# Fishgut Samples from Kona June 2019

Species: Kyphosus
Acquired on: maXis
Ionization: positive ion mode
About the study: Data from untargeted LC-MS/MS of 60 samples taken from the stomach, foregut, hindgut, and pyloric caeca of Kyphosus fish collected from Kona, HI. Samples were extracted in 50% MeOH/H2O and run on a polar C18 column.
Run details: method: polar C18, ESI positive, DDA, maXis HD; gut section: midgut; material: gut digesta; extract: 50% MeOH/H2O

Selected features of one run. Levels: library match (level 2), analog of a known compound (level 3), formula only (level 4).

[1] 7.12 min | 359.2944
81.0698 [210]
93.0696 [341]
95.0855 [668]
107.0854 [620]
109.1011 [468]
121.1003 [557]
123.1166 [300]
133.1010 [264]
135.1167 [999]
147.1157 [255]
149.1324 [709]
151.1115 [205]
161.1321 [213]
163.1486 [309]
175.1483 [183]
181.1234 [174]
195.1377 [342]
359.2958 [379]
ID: Fragments: 149.1324 C11H17+, 135.1167 C10H15+. Ion formula C24H39O2+; adduct and structure open. Class: Steroids and steroid derivatives. Confidence 1.00.

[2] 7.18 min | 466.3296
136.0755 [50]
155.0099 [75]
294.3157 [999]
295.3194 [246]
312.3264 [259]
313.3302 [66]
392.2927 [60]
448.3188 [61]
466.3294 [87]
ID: Fragments: 448.3188 C23H47NO5P+, 392.2927 C20H43NO4P+, 312.3264 C20H42NO+, 294.3157 C20H40N+, 155.0099 C3H8O5P+, 136.0755 C8H10NO+. Ion C23H49NO6P+, likely [M+H]+ of C23H48NO6P; structure open. Class: Glycerophospholipids. Confidence 0.98.
Possible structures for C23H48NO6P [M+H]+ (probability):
CCCCCCCCC=CCCCCCCCCNCCOP(=O)(O)OCC(O)CO (in silico), p=9%
not listed, p=91%

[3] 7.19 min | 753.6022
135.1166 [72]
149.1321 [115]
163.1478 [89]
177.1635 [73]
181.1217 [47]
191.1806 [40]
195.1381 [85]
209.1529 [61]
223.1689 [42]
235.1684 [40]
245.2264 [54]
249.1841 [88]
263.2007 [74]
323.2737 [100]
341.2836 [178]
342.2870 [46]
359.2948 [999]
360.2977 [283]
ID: Ion formula C48H81O6+; adduct and structure open. Class: Steroids and steroid derivatives. Confidence 1.00.

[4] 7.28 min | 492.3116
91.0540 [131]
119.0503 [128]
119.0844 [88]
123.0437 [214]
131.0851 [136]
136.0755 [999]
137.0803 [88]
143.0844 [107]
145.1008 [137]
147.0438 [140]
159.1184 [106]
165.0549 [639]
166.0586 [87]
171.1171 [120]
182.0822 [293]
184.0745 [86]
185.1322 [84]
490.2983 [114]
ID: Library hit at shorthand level: FA 22:6 amide of tyrosine | C31H41NO4 | [M+H]+. Belongs to N-acyl amide.

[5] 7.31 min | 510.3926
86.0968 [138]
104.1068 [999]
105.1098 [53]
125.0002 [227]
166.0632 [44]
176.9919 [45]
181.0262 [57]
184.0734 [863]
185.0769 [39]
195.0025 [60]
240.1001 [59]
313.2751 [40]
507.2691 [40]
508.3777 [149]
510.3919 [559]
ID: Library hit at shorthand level: LPC O-18:0 | C26H56NO6P | [M+H]+. Compound class: ether lysophosphatidylcholine.

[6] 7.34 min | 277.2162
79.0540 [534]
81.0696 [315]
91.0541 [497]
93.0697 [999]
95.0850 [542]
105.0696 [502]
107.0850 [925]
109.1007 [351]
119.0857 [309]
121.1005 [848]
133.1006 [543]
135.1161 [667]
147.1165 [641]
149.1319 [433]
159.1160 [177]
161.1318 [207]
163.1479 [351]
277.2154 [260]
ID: Ion formula C18H29O2+; adduct and structure open. Confidence 1.00.

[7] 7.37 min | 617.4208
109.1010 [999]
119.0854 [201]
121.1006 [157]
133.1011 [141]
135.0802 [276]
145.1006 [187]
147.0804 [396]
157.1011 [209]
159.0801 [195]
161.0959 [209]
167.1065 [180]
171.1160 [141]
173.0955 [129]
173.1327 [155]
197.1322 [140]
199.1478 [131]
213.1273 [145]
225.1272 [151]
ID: Main product ions: 161.0959 C11H13O+, 157.1011 C12H13+, 147.0804 C10H11O+, 135.0802 C9H11O+, 119.0854 C9H11+, 109.1010 C8H13+. Ion formula C40H57O5+; adduct and structure open. Class: Prenol lipids. Confidence 0.99.

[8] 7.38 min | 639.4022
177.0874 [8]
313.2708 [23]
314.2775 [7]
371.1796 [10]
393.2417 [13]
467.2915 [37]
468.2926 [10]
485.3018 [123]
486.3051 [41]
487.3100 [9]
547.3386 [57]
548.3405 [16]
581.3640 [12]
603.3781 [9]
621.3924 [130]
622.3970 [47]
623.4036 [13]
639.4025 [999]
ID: Ion C40H56NaO5+, likely [M+Na]+ of C40H56O5; structure open. Class: Prenol lipids. Confidence 0.98.
Possible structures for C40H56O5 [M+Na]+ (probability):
Fucoxanthinol, CC(C=C=C1C(C)(C)CC(O)CC1(C)O)=CC=CC(C)=CC=CC=C(C)C=CC=C(C)C(=O)CC12OC1(C)CC(O)CC2(C)C, p=29%
Allenicmytiloxanthin, CC(C=C=C1C(C)(C)CC(O)CC1(C)O)=CC=CC(C)=CC=CC=C(C)C=CC=C(C)C(O)=CC(=O)C1(C)CC(O)CC1(C)C, p=3%
not listed, p=68%

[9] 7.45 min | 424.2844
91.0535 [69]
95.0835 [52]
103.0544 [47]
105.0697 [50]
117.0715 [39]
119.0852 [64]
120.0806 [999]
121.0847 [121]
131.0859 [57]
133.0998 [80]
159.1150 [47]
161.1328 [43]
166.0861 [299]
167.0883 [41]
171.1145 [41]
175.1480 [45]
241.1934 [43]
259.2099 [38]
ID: Ion C27H38NO3+, likely [M+H]+ of C27H37NO3; structure open. Class: Carboxylic acids and derivatives. Confidence 0.95.

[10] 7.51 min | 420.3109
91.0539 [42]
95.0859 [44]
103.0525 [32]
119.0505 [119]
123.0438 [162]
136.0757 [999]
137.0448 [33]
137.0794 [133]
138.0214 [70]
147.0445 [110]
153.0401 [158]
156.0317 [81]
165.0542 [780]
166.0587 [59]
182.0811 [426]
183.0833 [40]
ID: Diagnostic: 136.0757 tyrosine immonium. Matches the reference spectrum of Tyr-C16:0. Formula C25H41NO4, ion [M+H]+, structure OC(=O)C(Cc1ccc(O)cc1)NC(=O)CCCCCCCCCCCCCCC. Chain isomers are possible. Compound class: Carboxylic acids and derivatives.

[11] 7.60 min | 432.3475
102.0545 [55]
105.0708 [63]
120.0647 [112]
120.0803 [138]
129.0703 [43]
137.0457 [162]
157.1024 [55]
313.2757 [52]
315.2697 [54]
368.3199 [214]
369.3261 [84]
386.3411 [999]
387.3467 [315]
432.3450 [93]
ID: Ion C27H46NO3+, likely [M+H]+ of C27H45NO3; structure open. Confidence 0.91.

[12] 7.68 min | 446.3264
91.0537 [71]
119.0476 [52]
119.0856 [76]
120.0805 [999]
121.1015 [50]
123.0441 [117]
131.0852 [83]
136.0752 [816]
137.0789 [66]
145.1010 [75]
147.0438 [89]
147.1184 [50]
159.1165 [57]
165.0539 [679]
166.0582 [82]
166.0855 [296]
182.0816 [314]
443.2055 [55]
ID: Ion formula C27H44NO4+; adduct and structure open. Class: Carboxylic acids and derivatives. Confidence 0.99.

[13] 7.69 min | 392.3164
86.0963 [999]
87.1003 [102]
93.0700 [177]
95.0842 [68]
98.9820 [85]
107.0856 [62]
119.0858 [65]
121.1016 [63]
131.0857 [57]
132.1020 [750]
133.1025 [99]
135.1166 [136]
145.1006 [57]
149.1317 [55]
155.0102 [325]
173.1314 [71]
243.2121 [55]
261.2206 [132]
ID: Main product ions: 261.2206 C18H29O+, 173.1314 C13H17+, 135.1166 C10H15+, 132.1020 C6H14NO2+, 93.0700 C7H9+, 86.0963 C5H12N+. Ion C24H42NO3+, likely [M+H]+ of C24H41NO3; structure open. Class: Carboxylic acids and derivatives. Confidence 0.97.

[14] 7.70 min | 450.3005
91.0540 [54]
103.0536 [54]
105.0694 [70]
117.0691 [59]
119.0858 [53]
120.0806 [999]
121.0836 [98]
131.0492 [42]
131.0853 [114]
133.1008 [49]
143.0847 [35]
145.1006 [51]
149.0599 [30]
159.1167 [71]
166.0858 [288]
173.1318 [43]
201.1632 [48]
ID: Characteristic ions: 120.0806 phenylalanine immonium. [M+H]+ of FA 20:5 amide of phenylalanine, C29H39NO3; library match, given at the level the spectrum supports. Double-bond position and branching are not determined. (N-acyl amide)

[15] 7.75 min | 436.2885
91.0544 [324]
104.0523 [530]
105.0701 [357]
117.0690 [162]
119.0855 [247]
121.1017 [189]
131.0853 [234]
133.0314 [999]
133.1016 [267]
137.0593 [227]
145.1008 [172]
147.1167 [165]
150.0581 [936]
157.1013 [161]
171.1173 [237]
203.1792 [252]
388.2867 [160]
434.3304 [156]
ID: Ion C25H42NO3S+, likely [M+H]+ of C25H41NO3S; structure open. Class: Carboxylic acids and derivatives. Confidence 0.98.

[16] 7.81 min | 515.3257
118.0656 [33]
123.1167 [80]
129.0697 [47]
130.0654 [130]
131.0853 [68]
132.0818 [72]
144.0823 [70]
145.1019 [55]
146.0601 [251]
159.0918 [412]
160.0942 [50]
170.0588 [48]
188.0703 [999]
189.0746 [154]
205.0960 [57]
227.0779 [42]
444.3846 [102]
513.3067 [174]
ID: Fragment formulas: 188.0703 C11H10NO2+, 159.0918 C10H11N2+, 146.0601 C9H8NO+, 131.0853 C10H11+, 130.0654 C9H8N+, 123.1167 C9H15+. Ion C33H43N2O3+, likely [M+H]+ of C33H42N2O3; structure open. Class: Carboxylic acids and derivatives. Confidence 0.96.

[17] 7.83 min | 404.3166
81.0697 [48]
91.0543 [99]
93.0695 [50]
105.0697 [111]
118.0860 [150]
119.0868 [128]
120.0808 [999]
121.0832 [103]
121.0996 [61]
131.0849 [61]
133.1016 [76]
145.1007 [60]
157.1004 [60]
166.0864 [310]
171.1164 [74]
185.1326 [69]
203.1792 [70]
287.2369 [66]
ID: Level 3: C25H41NO3 | [M+H]+ | Phe-C16:0 or isomer | C(CCC)CCCCCCCCCCCC(=O)NC(Cc1ccccc1)C(=O)O Branching and double-bond position are not determined by this spectrum.

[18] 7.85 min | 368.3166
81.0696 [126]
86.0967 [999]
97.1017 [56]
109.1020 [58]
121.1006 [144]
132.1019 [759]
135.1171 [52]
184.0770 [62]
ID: [M+H]+ of FA 16:1 amide of leucine, C22H41NO3. Confidence 0.93.

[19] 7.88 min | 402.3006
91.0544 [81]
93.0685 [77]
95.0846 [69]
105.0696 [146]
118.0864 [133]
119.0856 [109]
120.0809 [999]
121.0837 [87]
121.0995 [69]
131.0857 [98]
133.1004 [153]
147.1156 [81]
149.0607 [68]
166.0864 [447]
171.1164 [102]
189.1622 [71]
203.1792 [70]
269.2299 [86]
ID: Fragments: 166.0864 C9H12NO2+, 133.1004 C10H13+, 120.0809 C8H10N+, 119.0856 C9H11+, 118.0864 C5H12NO2+, 105.0696 C8H9+. Ion C25H40NO3+, likely [M+H]+ of C25H39NO3; structure open. Class: Carboxylic acids and derivatives. Confidence 0.96.

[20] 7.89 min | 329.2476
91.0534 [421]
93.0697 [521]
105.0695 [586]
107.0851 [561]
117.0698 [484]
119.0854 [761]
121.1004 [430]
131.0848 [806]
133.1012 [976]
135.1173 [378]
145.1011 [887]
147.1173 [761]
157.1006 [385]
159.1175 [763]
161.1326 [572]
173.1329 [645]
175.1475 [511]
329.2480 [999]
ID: Peaks explained: 145.1011 C11H13+, 133.1012 C10H13+. Ion formula C22H33O2+; adduct and structure open. Confidence 1.00.

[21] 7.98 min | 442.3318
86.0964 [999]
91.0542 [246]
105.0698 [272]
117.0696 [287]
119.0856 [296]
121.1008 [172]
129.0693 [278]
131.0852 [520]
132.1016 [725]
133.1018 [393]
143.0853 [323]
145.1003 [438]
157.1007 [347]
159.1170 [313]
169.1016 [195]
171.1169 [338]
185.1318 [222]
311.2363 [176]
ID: Ion C28H44NO3+, likely [M+H]+ of C28H43NO3; structure open. Class: Carboxylic acids and derivatives. Confidence 0.91.

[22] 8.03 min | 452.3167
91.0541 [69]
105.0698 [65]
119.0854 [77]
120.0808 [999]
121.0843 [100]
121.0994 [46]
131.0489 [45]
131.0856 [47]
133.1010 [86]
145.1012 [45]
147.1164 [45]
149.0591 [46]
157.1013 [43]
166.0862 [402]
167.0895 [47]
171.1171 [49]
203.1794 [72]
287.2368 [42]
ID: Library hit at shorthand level: FA 20:4 amide of phenylalanine | C29H41NO3 | [M+H]+. (N-acyl amide)

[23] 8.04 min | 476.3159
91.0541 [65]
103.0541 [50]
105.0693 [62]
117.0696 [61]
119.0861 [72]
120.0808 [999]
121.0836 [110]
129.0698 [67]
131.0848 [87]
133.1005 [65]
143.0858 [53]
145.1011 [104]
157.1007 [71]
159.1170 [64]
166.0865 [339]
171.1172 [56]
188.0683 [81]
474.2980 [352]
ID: Characteristic ions: 120.0808 phenylalanine immonium. C31H41NO3, seen as [M+H]+: FA 22:6 amide of phenylalanine. Compound class: N-acyl amide.

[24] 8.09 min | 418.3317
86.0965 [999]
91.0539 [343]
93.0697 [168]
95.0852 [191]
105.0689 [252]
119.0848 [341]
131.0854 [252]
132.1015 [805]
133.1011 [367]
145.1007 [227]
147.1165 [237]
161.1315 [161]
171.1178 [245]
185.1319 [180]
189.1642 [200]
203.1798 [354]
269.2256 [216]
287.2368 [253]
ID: Fragment formulas: 203.1798 C15H23+, 133.1011 C10H13+, 132.1015 C6H14NO2+, 86.0965 C5H12N+. Ion C26H44NO3+, likely [M+H]+ of C26H43NO3; structure open. Class: Carboxylic acids and derivatives. Confidence 0.94.

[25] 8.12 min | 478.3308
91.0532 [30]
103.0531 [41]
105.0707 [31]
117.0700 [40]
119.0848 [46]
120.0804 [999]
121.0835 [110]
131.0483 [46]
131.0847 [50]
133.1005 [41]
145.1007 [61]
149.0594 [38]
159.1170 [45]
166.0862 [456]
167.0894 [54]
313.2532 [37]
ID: C31H43NO3, seen as [M+H]+: FA 22:5 amide of phenylalanine. Compound class: N-acyl amide.

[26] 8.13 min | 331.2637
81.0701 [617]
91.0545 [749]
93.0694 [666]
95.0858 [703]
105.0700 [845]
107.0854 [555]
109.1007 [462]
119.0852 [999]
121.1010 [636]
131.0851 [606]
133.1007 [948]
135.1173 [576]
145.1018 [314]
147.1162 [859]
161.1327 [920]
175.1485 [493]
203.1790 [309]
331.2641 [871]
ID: Ion C22H35O2+, likely [M+H]+ of C22H34O2; structure open. Confidence 0.71.

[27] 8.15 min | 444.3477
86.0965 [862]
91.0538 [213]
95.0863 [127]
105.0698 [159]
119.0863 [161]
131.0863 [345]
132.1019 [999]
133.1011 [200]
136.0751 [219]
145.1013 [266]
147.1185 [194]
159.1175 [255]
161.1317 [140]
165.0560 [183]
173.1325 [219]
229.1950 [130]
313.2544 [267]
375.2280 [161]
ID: Fragments: 132.1019 C6H14NO2+, 86.0965 C5H12N+. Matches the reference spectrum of FA 22:5 amide of leucine: C28H45NO3, ion [M+H]+. The chain is known only by its carbons and double bonds. (N-acyl amide)

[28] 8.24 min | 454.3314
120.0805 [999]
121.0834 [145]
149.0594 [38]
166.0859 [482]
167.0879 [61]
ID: Ion formula C29H44NO3+; adduct and structure open. Class: Carboxylic acids and derivatives. Confidence 1.00.

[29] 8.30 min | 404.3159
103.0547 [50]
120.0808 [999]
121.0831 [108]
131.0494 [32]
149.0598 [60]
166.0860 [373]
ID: Phe-C16:0, C25H41NO3, [M+H]+, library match (level 2). SMILES CCCCCCCCCCCCCCCC(=O)NC(Cc1ccccc1)C(=O)O Alternative with the same formula: FA 16:0 amide of phenylalanine.
